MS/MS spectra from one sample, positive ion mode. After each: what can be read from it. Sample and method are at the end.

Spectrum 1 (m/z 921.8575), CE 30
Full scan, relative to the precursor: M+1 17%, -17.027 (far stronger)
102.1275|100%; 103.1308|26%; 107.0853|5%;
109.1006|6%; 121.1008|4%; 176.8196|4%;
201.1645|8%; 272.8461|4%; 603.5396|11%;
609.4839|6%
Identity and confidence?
The ion is C57H113N2O6+. This ion alone may not settle the call. Eluted at 20.9 min.
Annotated peaks: 121.1008 = C9H13+; 109.1006 = C8H13+; 107.0853 = C8H11+; 102.1275 = C6H16N+

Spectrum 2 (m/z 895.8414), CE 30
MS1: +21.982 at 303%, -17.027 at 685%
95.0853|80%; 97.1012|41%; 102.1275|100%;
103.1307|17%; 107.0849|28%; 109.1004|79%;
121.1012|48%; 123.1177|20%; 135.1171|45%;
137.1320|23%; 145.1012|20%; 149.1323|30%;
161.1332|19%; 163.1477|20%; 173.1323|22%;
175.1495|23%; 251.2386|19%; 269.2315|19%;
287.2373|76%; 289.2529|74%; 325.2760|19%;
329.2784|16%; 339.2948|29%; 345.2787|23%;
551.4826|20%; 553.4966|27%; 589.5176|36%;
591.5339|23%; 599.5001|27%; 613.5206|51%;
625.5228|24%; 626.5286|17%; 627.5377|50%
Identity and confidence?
The ion is C55H111N2O6+. This ion alone may not settle the call. Eluted at 20.9 min.
Annotated peaks: 345.2787 = C23H37O2+; 329.2784 = C18H37N2O3+; 325.2760 = C23H35N+•; 289.2529 = C20H33O+; 287.2373 = C20H31O+; 173.1323 = C13H17+; 163.1477 = C12H19+; 149.1323 = C11H17+; 145.1012 = C11H13+; 137.1320 = C10H17+; 135.1171 = C10H15+; 121.1012 = C9H13+; 109.1004 = C8H13+; 107.0849 = C8H11+; 102.1275 = C6H16N+; 97.1012 = C7H13+; 95.0853 = C7H11+

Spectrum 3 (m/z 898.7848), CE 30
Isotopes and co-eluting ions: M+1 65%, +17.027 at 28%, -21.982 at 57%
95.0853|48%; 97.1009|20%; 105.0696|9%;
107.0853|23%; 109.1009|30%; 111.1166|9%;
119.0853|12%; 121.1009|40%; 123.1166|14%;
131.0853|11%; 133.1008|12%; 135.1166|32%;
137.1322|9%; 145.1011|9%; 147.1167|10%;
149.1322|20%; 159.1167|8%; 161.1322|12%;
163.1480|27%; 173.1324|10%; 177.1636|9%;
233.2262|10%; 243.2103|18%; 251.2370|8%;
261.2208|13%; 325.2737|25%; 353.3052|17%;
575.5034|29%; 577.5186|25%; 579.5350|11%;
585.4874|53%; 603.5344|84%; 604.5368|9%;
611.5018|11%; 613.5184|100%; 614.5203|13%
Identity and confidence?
Lipid: TG 54:5 (C57H100O6, [M+NH4]+). Eluted at 20.9 min.
Annotated peaks: 613.5184 = C40H69O4+; 611.5018 = C40H67O4+; 603.5344 = C39H71O4+; 585.4874 = C38H65O4+; 579.5350 = C37H71O4+; 577.5186 = C37H69O4+; 575.5034 = C37H67O4+; 353.3052 = C22H41O3+; 325.2737 = C20H37O3+; 261.2208 = C18H29O+; 251.2370 = C17H31O+; 243.2103 = C18H27+; 233.2262 = C17H29+; 177.1636 = C13H21+; 173.1324 = C13H17+; 163.1480 = C12H19+; 161.1322 = C12H17+; 159.1167 = C12H15+; 149.1322 = C11H17+; 147.1167 = C11H15+; 145.1011 = C11H13+; 137.1322 = C10H17+; 135.1166 = C10H15+; 133.1008 = C10H13+; 131.0853 = C10H11+; 123.1166 = C9H15+; 121.1009 = C9H13+; 119.0853 = C9H11+; 111.1166 = C8H15+; 109.1009 = C8H13+; 107.0853 = C8H11+; 105.0696 = C8H9+; 97.1009 = C7H13+; 95.0853 = C7H11+

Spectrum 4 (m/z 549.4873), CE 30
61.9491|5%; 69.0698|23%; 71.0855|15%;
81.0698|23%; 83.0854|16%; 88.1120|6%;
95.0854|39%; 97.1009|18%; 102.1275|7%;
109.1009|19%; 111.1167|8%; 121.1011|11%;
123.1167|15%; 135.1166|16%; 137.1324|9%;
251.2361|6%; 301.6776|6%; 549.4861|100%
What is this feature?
The ion is C35H65O4+. Likely class: Glycerolipids. Eluted at 20.9 min.
Annotated peaks: 549.4861 = precursor; 251.2361 = C17H31O+; 137.1324 = C10H17+; 135.1166 = C10H15+; 123.1167 = C9H15+; 121.1011 = C9H13+; 111.1167 = C8H15+; 109.1009 = C8H13+; 97.1009 = C7H13+; 95.0854 = C7H11+; 83.0854 = C6H11+; 81.0698 = C6H9+; 71.0855 = C5H11+; 69.0698 = C5H9+

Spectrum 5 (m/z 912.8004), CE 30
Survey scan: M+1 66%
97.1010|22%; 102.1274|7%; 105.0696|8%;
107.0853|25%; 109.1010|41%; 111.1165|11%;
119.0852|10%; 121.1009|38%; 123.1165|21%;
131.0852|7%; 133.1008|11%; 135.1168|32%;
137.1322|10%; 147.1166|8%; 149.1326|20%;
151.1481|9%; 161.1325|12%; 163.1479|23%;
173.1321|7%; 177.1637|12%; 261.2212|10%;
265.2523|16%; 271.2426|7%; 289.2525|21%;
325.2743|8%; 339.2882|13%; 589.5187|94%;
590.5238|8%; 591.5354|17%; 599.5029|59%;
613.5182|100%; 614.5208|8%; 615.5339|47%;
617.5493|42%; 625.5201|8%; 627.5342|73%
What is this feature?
Lipid: TG 55:5 (C58H102O6, [M+NH4]+). Eluted at 20.9 min.
Annotated peaks: 627.5342 = C41H71O4+; 617.5493 = C40H73O4+; 615.5339 = C40H71O4+; 613.5182 = C40H69O4+; 599.5029 = C39H67O4+; 591.5354 = C41H69NO+•; 589.5187 = C38H69O4+; 339.2882 = C21H39O3+; 289.2525 = C20H33O+; 265.2523 = C18H33O+; 261.2212 = C18H29O+; 177.1637 = C13H21+; 173.1321 = C13H17+; 163.1479 = C12H19+; 161.1325 = C12H17+; 151.1481 = C11H19+; 149.1326 = C11H17+; 147.1166 = C11H15+; 137.1322 = C10H17+; 135.1168 = C10H15+; 133.1008 = C10H13+; 131.0852 = C10H11+; 123.1165 = C9H15+; 121.1009 = C9H13+; 119.0852 = C9H11+; 111.1165 = C8H15+; 109.1010 = C8H13+; 107.0853 = C8H11+; 105.0696 = C8H9+; 102.1274 = C6H16N+; 97.1010 = C7H13+

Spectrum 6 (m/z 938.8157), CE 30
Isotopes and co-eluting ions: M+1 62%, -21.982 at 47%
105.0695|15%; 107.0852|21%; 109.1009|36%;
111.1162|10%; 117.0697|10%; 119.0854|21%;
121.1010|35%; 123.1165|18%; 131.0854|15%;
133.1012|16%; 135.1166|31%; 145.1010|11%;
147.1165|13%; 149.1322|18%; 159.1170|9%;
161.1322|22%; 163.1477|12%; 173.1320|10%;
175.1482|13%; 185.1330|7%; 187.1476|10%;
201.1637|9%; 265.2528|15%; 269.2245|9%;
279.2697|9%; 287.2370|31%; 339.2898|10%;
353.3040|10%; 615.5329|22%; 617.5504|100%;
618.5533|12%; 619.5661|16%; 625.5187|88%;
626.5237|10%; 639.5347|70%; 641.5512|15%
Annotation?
Lipid: TG 57:6 (C60H104O6, [M+NH4]+). Eluted at 21.0 min.
Annotated peaks: 639.5347 = C42H71O4+; 625.5187 = C41H69O4+; 619.5661 = C40H75O4+; 617.5504 = C40H73O4+; 615.5329 = C40H71O4+; 353.3040 = C22H41O3+; 287.2370 = C20H31O+; 265.2528 = C18H33O+; 201.1637 = C15H21+; 187.1476 = C14H19+; 185.1330 = C14H17+; 175.1482 = C13H19+; 173.1320 = C13H17+; 163.1477 = C12H19+; 161.1322 = C12H17+; 159.1170 = C12H15+; 149.1322 = C11H17+; 147.1165 = C11H15+; 145.1010 = C11H13+; 135.1166 = C10H15+; 133.1012 = C10H13+; 131.0854 = C10H11+; 123.1165 = C9H15+; 121.1010 = C9H13+; 119.0854 = C9H11+; 117.0697 = C9H9+; 111.1162 = C8H15+; 109.1009 = C8H13+; 107.0852 = C8H11+; 105.0695 = C8H9+

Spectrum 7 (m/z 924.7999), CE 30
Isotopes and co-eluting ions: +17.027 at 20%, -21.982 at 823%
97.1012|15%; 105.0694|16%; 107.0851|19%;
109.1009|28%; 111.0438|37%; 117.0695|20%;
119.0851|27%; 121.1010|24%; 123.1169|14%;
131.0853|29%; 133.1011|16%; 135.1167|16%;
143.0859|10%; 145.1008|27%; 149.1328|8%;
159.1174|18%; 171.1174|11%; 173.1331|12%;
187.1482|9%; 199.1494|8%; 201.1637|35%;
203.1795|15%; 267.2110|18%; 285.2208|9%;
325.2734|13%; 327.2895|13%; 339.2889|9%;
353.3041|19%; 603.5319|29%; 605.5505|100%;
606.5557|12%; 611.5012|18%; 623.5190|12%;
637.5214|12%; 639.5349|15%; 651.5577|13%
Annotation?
Likely formula C59H102O6 ([M+NH4]+, ion C59H106NO6+). Likely class: Glycerolipids. Eluted at 21.0 min.
Annotated peaks: 651.5577 = C43H73NO3+•; 639.5349 = C42H71O4+; 611.5012 = C40H67O4+; 605.5505 = C39H73O4+; 603.5319 = C39H71O4+; 353.3041 = C22H41O3+; 339.2889 = C21H39O3+; 327.2895 = C20H39O3+; 325.2734 = C20H37O3+; 285.2208 = C20H29O+; 267.2110 = C20H27+; 203.1795 = C15H23+; 201.1637 = C15H21+; 187.1482 = C14H19+; 173.1331 = C13H17+; 171.1174 = C13H15+; 159.1174 = C12H15+; 149.1328 = C11H17+; 145.1008 = C11H13+; 143.0859 = C11H11+; 135.1167 = C10H15+; 133.1011 = C10H13+; 131.0853 = C10H11+; 123.1169 = C9H15+; 121.1010 = C9H13+; 119.0851 = C9H11+; 117.0695 = C9H9+; 111.0438 = C6H7O2+; 109.1009 = C8H13+; 107.0851 = C8H11+; 105.0694 = C8H9+; 97.1012 = C7H13+

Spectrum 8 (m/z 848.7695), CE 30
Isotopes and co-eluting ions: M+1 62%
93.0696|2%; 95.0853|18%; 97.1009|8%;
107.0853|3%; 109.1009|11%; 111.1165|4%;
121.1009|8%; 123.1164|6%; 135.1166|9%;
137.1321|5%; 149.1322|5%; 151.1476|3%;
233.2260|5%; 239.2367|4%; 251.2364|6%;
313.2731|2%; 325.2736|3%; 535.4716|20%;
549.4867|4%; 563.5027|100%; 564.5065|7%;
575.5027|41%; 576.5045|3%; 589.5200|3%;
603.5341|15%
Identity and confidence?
Lipid: TG 50:2 (C53H98O6, [M+NH4]+). Sum composition; the individual chains are not resolved. Eluted at 21.0 min.
Annotated peaks: 603.5341 = C39H71O4+; 575.5027 = C37H67O4+; 563.5027 = C36H67O4+; 535.4716 = C34H63O4+; 251.2364 = C17H31O+; 233.2260 = C17H29+; 149.1322 = C11H17+; 137.1321 = C10H17+; 135.1166 = C10H15+; 123.1164 = C9H15+; 121.1009 = C9H13+; 111.1165 = C8H15+; 109.1009 = C8H13+; 97.1009 = C7H13+; 95.0853 = C7H11+

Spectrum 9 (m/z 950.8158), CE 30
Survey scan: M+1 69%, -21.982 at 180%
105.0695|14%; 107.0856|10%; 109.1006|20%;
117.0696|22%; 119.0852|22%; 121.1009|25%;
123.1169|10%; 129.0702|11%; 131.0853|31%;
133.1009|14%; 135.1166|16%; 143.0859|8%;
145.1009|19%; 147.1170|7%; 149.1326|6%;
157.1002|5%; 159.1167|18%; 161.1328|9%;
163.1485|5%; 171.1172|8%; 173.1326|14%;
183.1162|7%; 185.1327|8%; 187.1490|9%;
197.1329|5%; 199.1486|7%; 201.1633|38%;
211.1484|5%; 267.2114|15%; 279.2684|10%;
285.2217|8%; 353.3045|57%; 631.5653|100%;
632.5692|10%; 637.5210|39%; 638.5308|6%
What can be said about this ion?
Likely formula C61H104O6 ([M+NH4]+, ion C61H108NO6+). Likely class: Glycerolipids. Eluted at 21.0 min.
Annotated peaks: 631.5653 = C41H75O4+; 353.3045 = C22H41O3+; 285.2217 = C20H29O+; 279.2684 = C19H35O+; 211.1484 = C16H19+; 201.1633 = C15H21+; 199.1486 = C15H19+; 197.1329 = C15H17+; 185.1327 = C14H17+; 183.1162 = C14H15+; 173.1326 = C13H17+; 171.1172 = C13H15+; 163.1485 = C12H19+; 161.1328 = C12H17+; 159.1167 = C12H15+; 157.1002 = C12H13+; 149.1326 = C11H17+; 147.1170 = C11H15+; 145.1009 = C11H13+; 143.0859 = C11H11+; 135.1166 = C10H15+; 133.1009 = C10H13+; 131.0853 = C10H11+; 129.0702 = C10H9+; 123.1169 = C9H15+; 121.1009 = C9H13+; 119.0852 = C9H11+; 117.0696 = C9H9+; 109.1006 = C8H13+; 107.0856 = C8H11+; 105.0695 = C8H9+

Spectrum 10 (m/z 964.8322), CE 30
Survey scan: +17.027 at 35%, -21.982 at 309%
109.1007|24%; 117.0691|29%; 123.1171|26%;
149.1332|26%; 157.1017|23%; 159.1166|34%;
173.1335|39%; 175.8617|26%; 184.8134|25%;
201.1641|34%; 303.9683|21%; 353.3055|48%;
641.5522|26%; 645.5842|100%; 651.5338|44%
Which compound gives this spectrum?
The ion is C62H110NO6+. Likely class: Glycerolipids. Eluted at 21.0 min.
Annotated peaks: 651.5338 = C43H71O4+; 645.5842 = C45H75NO+•; 201.1641 = C15H21+; 159.1166 = C12H15+; 157.1017 = C12H13+; 149.1332 = C11H17+; 123.1171 = C9H15+; 117.0691 = C9H9+; 109.1007 = C8H13+

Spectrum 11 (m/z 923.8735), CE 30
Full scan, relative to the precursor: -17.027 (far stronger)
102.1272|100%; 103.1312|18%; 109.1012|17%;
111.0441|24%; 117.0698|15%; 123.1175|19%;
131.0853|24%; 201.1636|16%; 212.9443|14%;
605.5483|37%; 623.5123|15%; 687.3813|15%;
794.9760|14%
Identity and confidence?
The ion is C57H115N2O6+. This ion alone may not settle the call. Eluted at 21.0 min.
Annotated peaks: 201.1636 = C15H21+; 131.0853 = C10H11+; 123.1175 = C9H15+; 117.0698 = C9H9+; 111.0441 = C6H7O2+; 109.1012 = C8H13+; 102.1272 = C6H16N+

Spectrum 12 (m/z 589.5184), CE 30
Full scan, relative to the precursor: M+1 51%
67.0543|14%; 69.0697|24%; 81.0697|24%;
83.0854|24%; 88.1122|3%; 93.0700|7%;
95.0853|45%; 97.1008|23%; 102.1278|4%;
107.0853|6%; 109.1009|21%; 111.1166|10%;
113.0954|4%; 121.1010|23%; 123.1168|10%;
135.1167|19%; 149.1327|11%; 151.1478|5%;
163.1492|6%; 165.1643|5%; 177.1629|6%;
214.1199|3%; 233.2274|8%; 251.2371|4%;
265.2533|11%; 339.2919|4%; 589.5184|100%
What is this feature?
The ion is C38H69O4+. Likely class: Glycerolipids. Eluted at 21.1 min.
Annotated peaks: 589.5184 = precursor; 251.2371 = C17H31O+; 177.1629 = C13H21+; 165.1643 = C12H21+; 151.1478 = C11H19+; 149.1327 = C11H17+; 135.1167 = C10H15+; 123.1168 = C9H15+; 121.1010 = C9H13+; 113.0954 = C7H13O+; 111.1166 = C8H15+; 109.1009 = C8H13+; 107.0853 = C8H11+; 97.1008 = C7H13+; 95.0853 = C7H11+; 93.0700 = C7H9+; 83.0854 = C6H11+; 81.0697 = C6H9+; 69.0697 = C5H9+; 67.0543 = C5H7+

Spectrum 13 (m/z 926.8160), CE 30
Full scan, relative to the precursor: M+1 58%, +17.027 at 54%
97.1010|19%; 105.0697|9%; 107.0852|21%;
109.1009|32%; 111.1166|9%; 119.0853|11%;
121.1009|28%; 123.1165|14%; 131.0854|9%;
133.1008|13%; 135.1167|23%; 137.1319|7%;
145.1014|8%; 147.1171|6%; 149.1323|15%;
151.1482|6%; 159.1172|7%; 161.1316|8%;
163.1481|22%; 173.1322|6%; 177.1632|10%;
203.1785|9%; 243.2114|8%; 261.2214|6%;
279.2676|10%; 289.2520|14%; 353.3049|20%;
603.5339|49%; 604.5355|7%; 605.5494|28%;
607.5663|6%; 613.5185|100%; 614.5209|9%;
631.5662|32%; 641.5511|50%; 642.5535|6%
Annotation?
Lipid: TG 56:5 (C59H104O6, [M+NH4]+). Eluted at 21.1 min.
Annotated peaks: 631.5662 = C41H75O4+; 613.5185 = C40H69O4+; 607.5663 = C39H75O4+; 605.5494 = C39H73O4+; 603.5339 = C39H71O4+; 353.3049 = C22H41O3+; 289.2520 = C20H33O+; 279.2676 = C19H35O+; 261.2214 = C18H29O+; 203.1785 = C15H23+; 177.1632 = C13H21+; 173.1322 = C13H17+; 163.1481 = C12H19+; 161.1316 = C12H17+; 159.1172 = C12H15+; 151.1482 = C11H19+; 149.1323 = C11H17+; 147.1171 = C11H15+; 145.1014 = C11H13+; 137.1319 = C10H17+; 135.1167 = C10H15+; 133.1008 = C10H13+; 131.0854 = C10H11+; 123.1165 = C9H15+; 121.1009 = C9H13+; 119.0853 = C9H11+; 111.1166 = C8H15+; 109.1009 = C8H13+; 107.0852 = C8H11+; 105.0697 = C8H9+; 97.1010 = C7H13+

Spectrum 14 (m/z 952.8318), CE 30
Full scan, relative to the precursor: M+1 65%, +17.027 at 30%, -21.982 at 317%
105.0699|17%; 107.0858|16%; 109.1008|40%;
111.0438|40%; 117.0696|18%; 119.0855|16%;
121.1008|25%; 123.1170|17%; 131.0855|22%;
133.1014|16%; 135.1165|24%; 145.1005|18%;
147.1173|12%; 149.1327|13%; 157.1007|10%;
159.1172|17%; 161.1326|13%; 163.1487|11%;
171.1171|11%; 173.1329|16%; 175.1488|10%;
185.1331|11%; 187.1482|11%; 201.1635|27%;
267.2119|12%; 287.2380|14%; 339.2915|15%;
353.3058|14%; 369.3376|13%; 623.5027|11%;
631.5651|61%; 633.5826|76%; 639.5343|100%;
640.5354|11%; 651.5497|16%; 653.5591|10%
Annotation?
The ion is C61H110NO6+. Likely class: Glycerolipids. Eluted at 21.1 min.
Annotated peaks: 639.5343 = C42H71O4+; 633.5826 = C44H75NO+•; 631.5651 = C41H75O4+; 623.5027 = C41H67O4+; 369.3376 = C26H43N+•; 339.2915 = C24H37N+•; 201.1635 = C15H21+; 187.1482 = C14H19+; 185.1331 = C14H17+; 173.1329 = C13H17+; 171.1171 = C13H15+; 163.1487 = C12H19+; 161.1326 = C12H17+; 159.1172 = C12H15+; 157.1007 = C12H13+; 149.1327 = C11H17+; 147.1173 = C11H15+; 145.1005 = C11H13+; 135.1165 = C10H15+; 133.1014 = C10H13+; 131.0855 = C10H11+; 123.1170 = C9H15+; 121.1008 = C9H13+; 119.0855 = C9H11+; 117.0696 = C9H9+; 111.0438 = C6H7O2+; 109.1008 = C8H13+; 107.0858 = C8H11+; 105.0699 = C8H9+

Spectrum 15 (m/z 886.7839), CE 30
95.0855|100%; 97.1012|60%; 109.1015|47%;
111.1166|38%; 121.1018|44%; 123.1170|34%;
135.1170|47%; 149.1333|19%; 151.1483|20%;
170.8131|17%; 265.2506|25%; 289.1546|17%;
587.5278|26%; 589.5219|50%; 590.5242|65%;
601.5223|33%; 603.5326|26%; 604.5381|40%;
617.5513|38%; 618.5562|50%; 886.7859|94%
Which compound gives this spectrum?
The ion is C56H104NO6+. Likely class: Glycerolipids. Eluted at 21.2 min.
Annotated peaks: 886.7859 = precursor; 618.5562 = C40H74O4+•; 603.5326 = C39H71O4+; 590.5242 = C38H70O4+•; 587.5278 = C38H69NO3+•; 151.1483 = C11H19+; 135.1170 = C10H15+; 123.1170 = C9H15+; 121.1018 = C9H13+; 111.1166 = C8H15+; 109.1015 = C8H13+; 97.1012 = C7H13+; 95.0855 = C7H11+

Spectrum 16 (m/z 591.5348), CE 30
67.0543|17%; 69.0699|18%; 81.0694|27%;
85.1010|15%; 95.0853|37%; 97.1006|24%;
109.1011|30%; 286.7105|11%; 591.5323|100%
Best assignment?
The ion is C38H71O4+. Likely class: Glycerolipids. Eluted at 21.2 min.
Annotated peaks: 591.5323 = precursor; 109.1011 = C8H13+; 97.1006 = C7H13+; 95.0853 = C7H11+; 85.1010 = C6H13+; 81.0694 = C6H9+; 69.0699 = C5H9+; 67.0543 = C5H7+

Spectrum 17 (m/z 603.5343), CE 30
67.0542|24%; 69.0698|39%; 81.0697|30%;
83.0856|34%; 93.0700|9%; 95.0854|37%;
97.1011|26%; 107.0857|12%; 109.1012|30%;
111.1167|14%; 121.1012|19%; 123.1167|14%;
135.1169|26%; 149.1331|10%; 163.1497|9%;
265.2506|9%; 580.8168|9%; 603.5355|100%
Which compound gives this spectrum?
The ion is C39H71O4+. Likely class: Glycerolipids. Eluted at 21.2 min.
Annotated peaks: 603.5355 = precursor; 149.1331 = C11H17+; 135.1169 = C10H15+; 123.1167 = C9H15+; 121.1012 = C9H13+; 111.1167 = C8H15+; 109.1012 = C8H13+; 107.0857 = C8H11+; 97.1011 = C7H13+; 95.0854 = C7H11+; 93.0700 = C7H9+; 83.0856 = C6H11+; 81.0697 = C6H9+; 69.0698 = C5H9+; 67.0542 = C5H7+

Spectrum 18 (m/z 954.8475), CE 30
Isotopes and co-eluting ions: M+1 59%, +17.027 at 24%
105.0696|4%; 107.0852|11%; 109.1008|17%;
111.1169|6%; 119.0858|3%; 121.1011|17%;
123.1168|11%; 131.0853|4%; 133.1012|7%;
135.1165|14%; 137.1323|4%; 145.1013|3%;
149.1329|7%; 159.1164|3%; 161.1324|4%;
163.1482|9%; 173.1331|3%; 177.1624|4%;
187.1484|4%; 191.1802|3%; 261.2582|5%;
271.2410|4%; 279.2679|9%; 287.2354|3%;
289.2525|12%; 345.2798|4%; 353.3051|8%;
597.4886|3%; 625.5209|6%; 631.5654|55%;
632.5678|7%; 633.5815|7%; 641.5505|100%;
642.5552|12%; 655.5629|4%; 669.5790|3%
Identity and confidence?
triacylglycerol; TG 58:5; C61H108O6; [M+NH4]+. Eluted at 21.2 min.
Annotated peaks: 655.5629 = C43H75O4+; 641.5505 = C42H73O4+; 633.5815 = C41H77O4+; 631.5654 = C41H75O4+; 353.3051 = C22H41O3+; 289.2525 = C20H33O+; 279.2679 = C19H35O+; 271.2410 = C20H31+; 163.1482 = C12H19+; 161.1324 = C12H17+; 149.1329 = C11H17+; 137.1323 = C10H17+; 135.1165 = C10H15+; 133.1012 = C10H13+; 131.0853 = C10H11+; 123.1168 = C9H15+; 121.1011 = C9H13+; 111.1169 = C8H15+; 109.1008 = C8H13+; 107.0852 = C8H11+; 105.0696 = C8H9+

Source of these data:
Mass spectrometer: Thermo Orbitrap ID-X Tribrid
Run type: pooled QC
Method: positive mode lipidomics, C18
Run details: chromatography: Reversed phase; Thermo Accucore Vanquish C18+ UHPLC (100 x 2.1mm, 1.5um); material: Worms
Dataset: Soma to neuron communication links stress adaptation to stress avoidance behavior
